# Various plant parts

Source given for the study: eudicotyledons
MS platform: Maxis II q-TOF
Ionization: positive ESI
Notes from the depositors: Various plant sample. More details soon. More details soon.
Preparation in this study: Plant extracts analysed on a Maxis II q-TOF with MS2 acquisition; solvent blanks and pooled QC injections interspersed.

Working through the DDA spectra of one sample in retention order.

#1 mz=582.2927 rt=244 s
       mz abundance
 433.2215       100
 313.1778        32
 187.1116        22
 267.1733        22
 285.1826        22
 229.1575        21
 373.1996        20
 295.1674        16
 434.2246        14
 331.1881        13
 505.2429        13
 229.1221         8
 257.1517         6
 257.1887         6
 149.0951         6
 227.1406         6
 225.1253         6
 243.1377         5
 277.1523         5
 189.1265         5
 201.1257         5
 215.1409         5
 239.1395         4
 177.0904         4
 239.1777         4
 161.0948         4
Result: C29H44NO11+; most likely C29H40O11 as [M+NH4]+. No structure assigned.
Fragment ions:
149.0951 C10H13O+
161.0948 C11H13O+
177.0904 C11H13O2+
187.1116 C13H15O+
189.1265 C13H17O+
201.1257 C14H17O+
215.1409 C15H19O+
225.1253 C16H17O+
227.1406 C16H19O+
229.1221 C15H17O2+
229.1575 C16H21O+
239.1777 C18H23+
243.1377 C16H19O2+
257.1517 C17H21O2+
257.1887 C18H25O+
267.1733 C19H23O+
285.1826 C19H25O2+
295.1674 C20H23O2+
313.1778 C20H25O3+
331.1881 C20H27O4+
373.1996 C22H29O5+
433.2215 C24H33O7+ loss of C5H11NO4
505.2429 C27H37O9+ loss of C2H7NO2

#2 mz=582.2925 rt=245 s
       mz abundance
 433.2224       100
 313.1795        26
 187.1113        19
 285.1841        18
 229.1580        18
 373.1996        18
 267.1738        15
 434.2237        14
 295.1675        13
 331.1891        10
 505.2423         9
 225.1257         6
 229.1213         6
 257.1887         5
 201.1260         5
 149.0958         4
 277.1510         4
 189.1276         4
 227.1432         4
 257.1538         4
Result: C29H44NO11+; most likely C29H40O11 as [M+NH4]+. No structure assigned.
Fragment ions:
149.0958 C10H13O+
187.1113 C13H15O+
189.1276 C13H17O+
201.1260 C14H17O+
225.1257 C16H17O+
227.1432 C16H19O+
229.1213 C15H17O2+
229.1580 C16H21O+
257.1538 C17H21O2+
257.1887 C18H25O+
267.1738 C19H23O+
285.1841 C19H25O2+
295.1675 C20H23O2+
313.1795 C20H25O3+
331.1891 C20H27O4+
373.1996 C22H29O5+
433.2224 C24H33O7+ loss of C5H11NO4
505.2423 C27H37O9+ loss of C2H7NO2

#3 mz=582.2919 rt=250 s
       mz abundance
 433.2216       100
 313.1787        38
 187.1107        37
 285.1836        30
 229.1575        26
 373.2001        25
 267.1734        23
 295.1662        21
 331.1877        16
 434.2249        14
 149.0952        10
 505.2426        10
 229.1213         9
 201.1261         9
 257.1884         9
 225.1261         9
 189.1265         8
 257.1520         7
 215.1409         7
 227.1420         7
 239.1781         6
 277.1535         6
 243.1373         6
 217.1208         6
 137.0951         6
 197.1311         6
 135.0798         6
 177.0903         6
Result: C29H44NO11+; most likely C29H40O11 as [M+NH4]+. No structure assigned.
Fragment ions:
135.0798 C9H11O+
137.0951 C9H13O+
149.0952 C10H13O+
177.0903 C11H13O2+
187.1107 C13H15O+
189.1265 C13H17O+
197.1311 C15H17+
201.1261 C14H17O+
215.1409 C15H19O+
217.1208 C14H17O2+
225.1261 C16H17O+
227.1420 C16H19O+
229.1213 C15H17O2+
229.1575 C16H21O+
239.1781 C18H23+
243.1373 C16H19O2+
257.1520 C17H21O2+
257.1884 C18H25O+
267.1734 C19H23O+
285.1836 C19H25O2+
295.1662 C20H23O2+
313.1787 C20H25O3+
331.1877 C20H27O4+
373.2001 C22H29O5+
433.2216 C24H33O7+ loss of C5H11NO4
505.2426 C27H37O9+ loss of C2H7NO2

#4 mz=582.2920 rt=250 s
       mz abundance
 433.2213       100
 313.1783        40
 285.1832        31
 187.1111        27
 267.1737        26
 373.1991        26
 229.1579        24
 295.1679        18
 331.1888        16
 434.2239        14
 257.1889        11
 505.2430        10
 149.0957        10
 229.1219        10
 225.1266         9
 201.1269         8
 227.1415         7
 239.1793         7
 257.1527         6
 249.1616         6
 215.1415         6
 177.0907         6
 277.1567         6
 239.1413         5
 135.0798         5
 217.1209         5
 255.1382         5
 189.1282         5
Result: C29H44NO11+; most likely C29H40O11 as [M+NH4]+. No structure assigned.
Fragment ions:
135.0798 C9H11O+
149.0957 C10H13O+
177.0907 C11H13O2+
187.1111 C13H15O+
189.1282 C13H17O+
201.1269 C14H17O+
215.1415 C15H19O+
217.1209 C14H17O2+
225.1266 C16H17O+
227.1415 C16H19O+
229.1219 C15H17O2+
229.1579 C16H21O+
239.1413 C17H19O+
239.1793 C18H23+
249.1616 C19H21+
255.1382 C17H19O2+
257.1527 C17H21O2+
257.1889 C18H25O+
267.1737 C19H23O+
277.1567 C20H21O+
285.1832 C19H25O2+
295.1679 C20H23O2+
313.1783 C20H25O3+
331.1888 C20H27O4+
373.1991 C22H29O5+
433.2213 C24H33O7+ loss of C5H11NO4
505.2430 C27H37O9+ loss of C2H7NO2

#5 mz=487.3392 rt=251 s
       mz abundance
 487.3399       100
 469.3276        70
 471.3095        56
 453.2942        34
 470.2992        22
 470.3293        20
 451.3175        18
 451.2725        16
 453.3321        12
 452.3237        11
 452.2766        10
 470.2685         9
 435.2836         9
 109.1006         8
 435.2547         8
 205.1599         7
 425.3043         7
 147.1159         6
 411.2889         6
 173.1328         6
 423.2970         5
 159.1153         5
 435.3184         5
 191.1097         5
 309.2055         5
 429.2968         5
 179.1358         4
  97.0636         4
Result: Composition C30H47O5+; not identified further.
Fragment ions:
97.0636 C6H9O+
109.1006 C8H13+
147.1159 C11H15+
159.1153 C12H15+
173.1328 C13H17+
205.1599 C14H21O+
309.2055 C18H29O4+ loss of C12H18O
411.2889 C27H39O3+ loss of C3H8O2
425.3043 C28H41O3+ loss of C2H6O2
429.2968 C27H41O4+ loss of C3H6O
435.2836 C29H39O3+ loss of CH8O2
451.3175 C30H43O3+ loss of 2 H2O
453.2942 C29H41O4+ loss of CH6O
469.3276 C30H45O4+ loss of H2O
471.3095 C29H43O5+ loss of CH4
487.3399 C30H47O5+ (precursor)

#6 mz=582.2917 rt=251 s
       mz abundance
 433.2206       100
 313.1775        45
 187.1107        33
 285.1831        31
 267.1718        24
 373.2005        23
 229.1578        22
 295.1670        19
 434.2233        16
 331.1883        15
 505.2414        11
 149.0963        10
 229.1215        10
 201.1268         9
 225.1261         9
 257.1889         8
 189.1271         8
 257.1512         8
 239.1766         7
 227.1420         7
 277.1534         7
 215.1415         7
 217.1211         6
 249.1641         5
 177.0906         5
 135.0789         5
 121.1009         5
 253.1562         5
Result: C29H44NO11+; most likely C29H40O11 as [M+NH4]+. No structure assigned.
Fragment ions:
135.0789 C9H11O+
149.0963 C10H13O+
177.0906 C11H13O2+
187.1107 C13H15O+
189.1271 C13H17O+
201.1268 C14H17O+
215.1415 C15H19O+
217.1211 C14H17O2+
225.1261 C16H17O+
227.1420 C16H19O+
229.1215 C15H17O2+
229.1578 C16H21O+
239.1766 C18H23+
249.1641 C19H21+
253.1562 C18H21O+
257.1512 C17H21O2+
257.1889 C18H25O+
267.1718 C19H23O+
285.1831 C19H25O2+
295.1670 C20H23O2+
313.1775 C20H25O3+
331.1883 C20H27O4+
373.2005 C22H29O5+
433.2206 C24H33O7+ loss of C5H11NO4
505.2414 C27H37O9+ loss of C2H7NO2

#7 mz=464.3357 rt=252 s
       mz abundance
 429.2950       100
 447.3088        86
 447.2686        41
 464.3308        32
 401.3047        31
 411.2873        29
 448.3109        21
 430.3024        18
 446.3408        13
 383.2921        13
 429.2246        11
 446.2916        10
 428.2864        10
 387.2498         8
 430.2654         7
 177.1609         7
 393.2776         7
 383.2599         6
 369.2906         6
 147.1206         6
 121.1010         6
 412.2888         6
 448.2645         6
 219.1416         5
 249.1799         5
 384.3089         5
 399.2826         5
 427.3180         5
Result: C27H46NO5+; most likely C27H42O5 as [M+NH4]+. No structure assigned.
Fragment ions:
383.2599 C25H35O3+ loss of C2H11NO2
383.2921 C26H39O2+ loss of CH7NO3
384.3089 C22H42NO4+ loss of C5H4O
387.2498 C24H35O4+ loss of C3H11NO
393.2776 C27H37O2+ loss of H9NO3
401.3047 C26H41O3+ loss of CH5NO2
411.2873 C27H39O3+ loss of 2 H2O + NH3
429.2950 C27H41O4+ loss of H2O + NH3
447.3088 C27H43O5+ loss of NH3
464.3308 C27H46NO5+ (precursor)
Candidates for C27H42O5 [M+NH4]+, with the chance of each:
0.11 CC(CCC(=O)O)C1CCC2(C)C3C(=O)CC4C(C)(C)C(O)CCC4(C)C3C(=O)CC12C
0.89 not listed

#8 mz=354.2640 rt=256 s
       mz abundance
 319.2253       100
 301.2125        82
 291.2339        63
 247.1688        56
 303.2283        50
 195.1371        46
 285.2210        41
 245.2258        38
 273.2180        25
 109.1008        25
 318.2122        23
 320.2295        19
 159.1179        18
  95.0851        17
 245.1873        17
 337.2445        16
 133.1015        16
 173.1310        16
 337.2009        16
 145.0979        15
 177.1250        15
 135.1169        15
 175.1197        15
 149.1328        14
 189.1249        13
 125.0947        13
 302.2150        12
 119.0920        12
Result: C20H36NO4+; most likely C20H32O4 as [M+NH4]+. No structure assigned.
Fragment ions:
95.0851 C7H11+
109.1008 C8H13+
125.0947 C8H13O+
133.1015 C10H13+
159.1179 C12H15+ loss of C8H21NO4
173.1310 C13H17+ loss of C7H19NO4
177.1250 C12H17O+ loss of C8H19NO3
189.1249 C13H17O+ loss of C7H19NO3
195.1371 C12H19O2+ loss of C8H17NO2
245.1873 C17H25O+ loss of C3H11NO3
245.2258 C18H29+ loss of C2H7NO4
273.2180 C19H29O+ loss of CH7NO3
291.2339 C19H31O2+ loss of CH5NO2
301.2125 C20H29O2+ loss of 2 H2O + NH3
319.2253 C20H31O3+ loss of H2O + NH3

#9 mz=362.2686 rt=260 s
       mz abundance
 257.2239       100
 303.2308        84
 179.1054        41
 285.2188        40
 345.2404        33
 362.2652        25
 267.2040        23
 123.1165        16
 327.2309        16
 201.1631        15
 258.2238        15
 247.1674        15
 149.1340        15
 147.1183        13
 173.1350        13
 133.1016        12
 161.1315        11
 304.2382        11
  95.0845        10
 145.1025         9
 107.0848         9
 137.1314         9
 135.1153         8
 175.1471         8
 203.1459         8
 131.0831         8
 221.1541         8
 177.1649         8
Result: Composition C22H36NO3+; not identified further. Class: Prenol lipids.
Fragment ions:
95.0845 C7H11+
107.0848 C8H11+
133.1016 C10H13+
137.1314 C10H17+
145.1025 C11H13+
147.1183 C11H15+
175.1471 C13H19+ loss of C9H17NO3
177.1649 C13H21+ loss of C9H15NO3
179.1054 C11H15O2+ loss of C11H21NO
201.1631 C15H21+ loss of C7H15NO3
221.1541 C14H21O2+ loss of C8H15NO
247.1674 C16H23O2+ loss of C6H13NO
257.2239 C19H29+ loss of C3H7NO3
258.2238 C18H28N+ loss of C4H8O3
285.2188 C20H29O+ loss of C2H7NO2
303.2308 C20H31O2+ loss of C2H5NO
327.2309 C22H31O2+ loss of H2O + NH3
345.2404 C22H33O3+ loss of NH3
362.2652 C22H36NO3+ (precursor)

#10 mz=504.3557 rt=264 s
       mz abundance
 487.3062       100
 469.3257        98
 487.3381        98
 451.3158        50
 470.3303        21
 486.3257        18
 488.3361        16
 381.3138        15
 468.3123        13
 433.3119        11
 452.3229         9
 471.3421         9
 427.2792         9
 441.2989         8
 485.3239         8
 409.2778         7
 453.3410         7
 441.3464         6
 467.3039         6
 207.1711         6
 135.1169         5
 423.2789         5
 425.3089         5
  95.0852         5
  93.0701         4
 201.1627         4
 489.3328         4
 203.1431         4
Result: Unknown.

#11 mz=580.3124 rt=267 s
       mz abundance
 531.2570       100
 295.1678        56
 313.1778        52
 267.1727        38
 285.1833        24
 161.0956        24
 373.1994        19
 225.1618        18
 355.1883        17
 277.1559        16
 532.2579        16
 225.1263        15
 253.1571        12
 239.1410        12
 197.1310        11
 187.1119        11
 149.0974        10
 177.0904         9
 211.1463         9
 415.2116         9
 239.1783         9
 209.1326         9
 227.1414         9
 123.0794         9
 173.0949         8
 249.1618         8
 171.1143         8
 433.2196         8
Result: C30H46NO10+; most likely C30H42O10 as [M+NH4]+. No structure assigned. Class: Prenol lipids.
Fragment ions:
123.0794 C8H11O+
149.0974 C10H13O+
161.0956 C11H13O+
173.0949 C12H13O+
177.0904 C11H13O2+
187.1119 C13H15O+
197.1310 C15H17+
209.1326 C16H17+
211.1463 C16H19+
225.1263 C16H17O+
225.1618 C17H21+
227.1414 C16H19O+
239.1410 C17H19O+
239.1783 C18H23+
249.1618 C19H21+
253.1571 C18H21O+
267.1727 C19H23O+
277.1559 C20H21O+
285.1833 C19H25O2+
295.1678 C20H23O2+
313.1778 C20H25O3+
355.1883 C22H27O4+
373.1994 C22H29O5+
415.2116 C24H31O6+ loss of C6H15NO4
433.2196 C24H33O7+ loss of C6H13NO3
531.2570 C29H39O9+ loss of CH7NO

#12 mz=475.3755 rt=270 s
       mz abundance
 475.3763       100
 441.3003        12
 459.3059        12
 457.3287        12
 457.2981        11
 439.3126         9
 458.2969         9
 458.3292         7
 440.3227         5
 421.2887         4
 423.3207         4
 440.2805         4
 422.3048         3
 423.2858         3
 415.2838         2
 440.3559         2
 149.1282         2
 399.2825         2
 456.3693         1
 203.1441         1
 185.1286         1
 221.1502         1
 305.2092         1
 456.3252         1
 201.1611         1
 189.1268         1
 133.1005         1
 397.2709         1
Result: Unassigned.

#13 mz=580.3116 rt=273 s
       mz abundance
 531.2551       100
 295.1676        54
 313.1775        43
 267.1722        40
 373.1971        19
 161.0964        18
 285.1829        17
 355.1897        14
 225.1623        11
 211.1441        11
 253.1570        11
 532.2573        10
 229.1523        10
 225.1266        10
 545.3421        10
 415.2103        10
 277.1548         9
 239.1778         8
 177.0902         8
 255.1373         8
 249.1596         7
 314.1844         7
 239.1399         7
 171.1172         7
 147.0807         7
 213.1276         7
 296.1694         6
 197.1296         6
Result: C30H46NO10+; most likely C30H42O10 as [M+NH4]+. No structure assigned. Class: Prenol lipids.
Fragment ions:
147.0807 C10H11O+
161.0964 C11H13O+
171.1172 C13H15+
177.0902 C11H13O2+
213.1276 C15H17O+
225.1266 C16H17O+
225.1623 C17H21+
239.1399 C17H19O+
239.1778 C18H23+
253.1570 C18H21O+
255.1373 C17H19O2+
267.1722 C19H23O+
285.1829 C19H25O2+
295.1676 C20H23O2+
313.1775 C20H25O3+
355.1897 C22H27O4+
373.1971 C22H29O5+
415.2103 C24H31O6+ loss of C6H15NO4
531.2551 C29H39O9+ loss of CH7NO

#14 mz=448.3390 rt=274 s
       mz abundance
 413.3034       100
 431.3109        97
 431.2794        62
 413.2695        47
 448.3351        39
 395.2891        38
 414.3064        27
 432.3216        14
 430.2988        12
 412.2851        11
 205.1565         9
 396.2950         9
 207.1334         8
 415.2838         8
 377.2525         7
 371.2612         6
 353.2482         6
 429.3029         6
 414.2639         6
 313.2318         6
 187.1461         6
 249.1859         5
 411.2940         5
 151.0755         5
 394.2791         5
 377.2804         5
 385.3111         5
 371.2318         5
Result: C27H46NO4+; most likely C27H42O4 as [M+NH4]+. No structure assigned.
Fragment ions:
151.0755 C9H11O2+
187.1461 C14H19+
205.1565 C14H21O+
249.1859 C16H25O2+ loss of C11H21NO2
353.2482 C24H33O2+ loss of C3H13NO2
371.2612 C24H35O3+ loss of C3H11NO
377.2804 C27H37O+ loss of H9NO3
385.3111 C26H41O2+ loss of CH5NO2
395.2891 C27H39O2+ loss of 2 H2O + NH3
413.3034 C27H41O3+ loss of H2O + NH3
431.3109 C27H43O4+ loss of NH3

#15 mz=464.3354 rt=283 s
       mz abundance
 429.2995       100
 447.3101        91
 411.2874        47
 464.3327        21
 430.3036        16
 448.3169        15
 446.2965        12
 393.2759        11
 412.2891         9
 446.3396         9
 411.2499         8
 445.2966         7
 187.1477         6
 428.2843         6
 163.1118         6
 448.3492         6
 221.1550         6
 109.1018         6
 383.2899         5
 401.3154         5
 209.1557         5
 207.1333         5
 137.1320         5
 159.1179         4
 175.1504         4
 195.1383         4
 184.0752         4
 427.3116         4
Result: C27H46NO5+; most likely C27H42O5 as [M+NH4]+. No structure assigned.
Fragment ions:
109.1018 C8H13+
137.1320 C10H17+
159.1179 C12H15+
163.1118 C11H15O+
184.0752 C12H10NO+
187.1477 C14H19+
195.1383 C12H19O2+
209.1557 C13H21O2+
221.1550 C14H21O2+
383.2899 C26H39O2+ loss of CH7NO3
393.2759 C27H37O2+ loss of H9NO3
411.2874 C27H39O3+ loss of 2 H2O + NH3
429.2995 C27H41O4+ loss of H2O + NH3
447.3101 C27H43O5+ loss of NH3
464.3327 C27H46NO5+ (precursor)
Candidates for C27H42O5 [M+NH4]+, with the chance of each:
0.11 CC(CCC(=O)O)C1CCC2(C)C3C(=O)CC4C(C)(C)C(O)CCC4(C)C3C(=O)CC12C
0.89 not listed

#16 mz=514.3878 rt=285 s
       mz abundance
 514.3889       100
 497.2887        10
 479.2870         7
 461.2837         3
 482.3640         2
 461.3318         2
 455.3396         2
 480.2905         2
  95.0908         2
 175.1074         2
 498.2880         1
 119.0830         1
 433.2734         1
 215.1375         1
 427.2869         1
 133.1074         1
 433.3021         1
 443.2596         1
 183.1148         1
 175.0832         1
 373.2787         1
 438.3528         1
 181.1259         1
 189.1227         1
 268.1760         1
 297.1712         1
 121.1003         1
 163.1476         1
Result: No annotation.

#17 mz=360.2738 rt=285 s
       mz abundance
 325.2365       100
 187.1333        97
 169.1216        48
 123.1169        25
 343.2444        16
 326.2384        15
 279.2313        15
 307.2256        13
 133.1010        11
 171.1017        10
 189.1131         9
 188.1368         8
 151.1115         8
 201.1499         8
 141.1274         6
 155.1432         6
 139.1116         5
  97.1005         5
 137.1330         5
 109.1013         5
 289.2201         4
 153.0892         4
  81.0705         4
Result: C19H38NO5+; most likely C19H34O5 as [M+NH4]+. No structure assigned.
Fragment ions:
81.0705 C6H9+
97.1005 C7H13+
109.1013 C8H13+
133.1010 C10H13+
137.1330 C10H17+
139.1116 C9H15O+
141.1274 C9H17O+
151.1115 C10H15O+
153.0892 C9H13O2+
155.1432 C10H19O+
169.1216 C10H17O2+ loss of C9H21NO3
171.1017 C9H15O3+ loss of C10H23NO2
187.1333 C10H19O3+ loss of C9H19NO2
189.1131 C9H17O4+ loss of C10H21NO
201.1499 C11H21O3+ loss of C8H17NO2
279.2313 C18H31O2+ loss of CH7NO3
307.2256 C19H31O3+ loss of 2 H2O + NH3
325.2365 C19H33O4+ loss of H2O + NH3
343.2444 C19H35O5+ loss of NH3

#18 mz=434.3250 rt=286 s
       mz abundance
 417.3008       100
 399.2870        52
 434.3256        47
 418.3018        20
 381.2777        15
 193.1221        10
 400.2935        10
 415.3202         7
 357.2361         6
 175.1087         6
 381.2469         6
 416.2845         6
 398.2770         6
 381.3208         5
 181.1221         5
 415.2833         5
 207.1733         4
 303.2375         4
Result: C26H44NO4+; most likely C26H40O4 as [M+NH4]+. No structure assigned.
Fragment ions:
181.1221 C11H17O2+
193.1221 C12H17O2+
207.1733 C14H23O+
381.2777 C26H37O2+ loss of 2 H2O + NH3
399.2870 C26H39O3+ loss of H2O + NH3
417.3008 C26H41O4+ loss of NH3
434.3256 C26H44NO4+ (precursor)
Candidates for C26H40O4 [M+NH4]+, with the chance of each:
0.11 CC=C1C(=O)C2C(CCC3(C)C(C(C)CCC(=O)O)CCC23)C2(C)CCC(O)CC12
0.03 CC1(C)C(=O)CCC2(C)C1CCC1(C)C2CCC2C(C(=O)CCC(=O)O)CCC21C (in silico)
0.86 not listed

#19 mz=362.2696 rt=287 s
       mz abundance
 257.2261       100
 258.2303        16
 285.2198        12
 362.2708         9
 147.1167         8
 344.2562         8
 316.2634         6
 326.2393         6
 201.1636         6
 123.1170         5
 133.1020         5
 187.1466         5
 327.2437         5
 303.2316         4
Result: Composition C22H36NO3+; not identified further. Class: Prenol lipids.
Fragment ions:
133.1020 C10H13+
147.1167 C11H15+
187.1466 C14H19+ loss of C8H17NO3
201.1636 C15H21+ loss of C7H15NO3
257.2261 C19H29+ loss of C3H7NO3
285.2198 C20H29O+ loss of C2H7NO2
303.2316 C20H31O2+ loss of C2H5NO
316.2634 C21H34NO+ loss of CH2O2
344.2562 C22H34NO2+ loss of H2O
362.2708 C22H36NO3+ (precursor)

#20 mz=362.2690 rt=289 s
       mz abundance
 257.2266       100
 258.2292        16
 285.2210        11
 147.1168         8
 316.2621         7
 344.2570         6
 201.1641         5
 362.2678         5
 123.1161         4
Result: Composition C22H36NO3+; not identified further. Class: Prenol lipids.
Fragment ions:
147.1168 C11H15+
201.1641 C15H21+ loss of C7H15NO3
257.2266 C19H29+ loss of C3H7NO3
285.2210 C20H29O+ loss of C2H7NO2
316.2621 C21H34NO+ loss of CH2O2
344.2570 C22H34NO2+ loss of H2O
362.2678 C22H36NO3+ (precursor)

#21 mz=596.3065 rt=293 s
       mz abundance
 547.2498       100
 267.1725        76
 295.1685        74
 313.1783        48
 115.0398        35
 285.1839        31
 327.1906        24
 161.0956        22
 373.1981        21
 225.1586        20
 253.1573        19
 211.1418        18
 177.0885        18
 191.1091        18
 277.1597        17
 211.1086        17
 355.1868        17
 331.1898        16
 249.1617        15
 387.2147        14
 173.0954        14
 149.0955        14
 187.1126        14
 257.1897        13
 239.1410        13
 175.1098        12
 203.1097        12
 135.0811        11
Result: Composition C30H46NO11+; not identified further.
Fragment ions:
115.0398 C5H7O3+
135.0811 C9H11O+
149.0955 C10H13O+
161.0956 C11H13O+
173.0954 C12H13O+
175.1098 C12H15O+
187.1126 C13H15O+
239.1410 C17H19O+
249.1617 C19H21+
253.1573 C18H21O+
257.1897 C18H25O+
267.1725 C19H23O+
277.1597 C20H21O+
285.1839 C19H25O2+
295.1685 C20H23O2+
313.1783 C20H25O3+
331.1898 C20H27O4+
355.1868 C22H27O4+
373.1981 C22H29O5+
387.2147 C23H31O5+
547.2498 C29H39O10+ loss of CH7NO

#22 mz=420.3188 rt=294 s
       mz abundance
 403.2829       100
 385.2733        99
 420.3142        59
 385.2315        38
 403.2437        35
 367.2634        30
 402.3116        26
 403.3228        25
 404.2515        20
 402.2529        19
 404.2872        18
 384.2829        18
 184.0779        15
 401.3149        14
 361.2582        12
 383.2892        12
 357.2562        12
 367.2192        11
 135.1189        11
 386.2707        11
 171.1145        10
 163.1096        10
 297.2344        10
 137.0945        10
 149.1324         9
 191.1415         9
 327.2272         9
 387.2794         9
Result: Unknown.
